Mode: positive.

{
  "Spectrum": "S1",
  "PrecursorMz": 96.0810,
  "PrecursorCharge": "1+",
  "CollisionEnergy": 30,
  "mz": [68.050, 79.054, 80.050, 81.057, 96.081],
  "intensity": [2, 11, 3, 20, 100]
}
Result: Ion C6H10N+, likely [M+H]+ of C6H9N; structure open. Estimated probability 0.94. Elutes at 611 s.
Chance of each structure for C6H9N [M+H]+: 2,5-Dimethyl-1H-pyrrole, Cc1ccc(C)[nH]1: 0.47; 2,4-dimethyl-1H-pyrrole, Cc1c[nH]c(C)c1: 0.06; 2,3-dimethyl-1H-pyrrole, Cc1cc[nH]c1C: 0.05; 3,4-dimethyl-1H-pyrrole, Cc1c[nH]cc1C: 0.03; other: 0.39
Annotated peaks: 68.050 C4H6N+ (loss of C2H4); 79.054 C6H7+ (loss of NH3); 80.050 C5H6N+ (loss of CH4); 96.081 C6H10N+ (precursor)

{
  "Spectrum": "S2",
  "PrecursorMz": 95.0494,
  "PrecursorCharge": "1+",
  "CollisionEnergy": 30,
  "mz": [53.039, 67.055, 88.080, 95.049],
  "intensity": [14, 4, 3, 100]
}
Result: The ion is C6H7O+. Estimated probability 1.00. Elutes at 611 s.
Chance of each structure for C6H6O [M+H]+: Phenol, Oc1ccccc1: 0.16; bicyclo[2.2.0]hex-5-en-2-one, O=C1CC2C=CC12: 0.07; hex-5-en-3-yn-2-one, C=CC#CC(C)=O: 0.05; other: 0.72
Annotated peaks: 53.039 C4H5+ (loss of C2H2O); 67.055 C5H7+ (loss of CO); 95.049 C6H7O+ (precursor)

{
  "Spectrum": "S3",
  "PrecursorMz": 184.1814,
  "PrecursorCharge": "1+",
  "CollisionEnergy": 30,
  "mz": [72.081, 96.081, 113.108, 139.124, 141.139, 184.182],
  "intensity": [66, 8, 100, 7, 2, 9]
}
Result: The ion is C10H22N3+. Estimated probability 1.00. Elutes at 612 s.
Annotated peaks: 72.081 C4H10N+ (loss of C6H12N2); 96.081 C6H10N+ (loss of C4H12N2); 113.108 C6H13N2+ (loss of C4H9N); 139.124 C8H15N2+ (loss of C2H7N); 184.182 C10H22N3+ (precursor)

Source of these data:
Species: Homo sapiens
Instrument: Thermo Q Exactive Plus Orbitrap
Run details: material: jejunum lumen supernatant; time: time point 5; method: HILIC, positive mode; factor: Time point 5
Data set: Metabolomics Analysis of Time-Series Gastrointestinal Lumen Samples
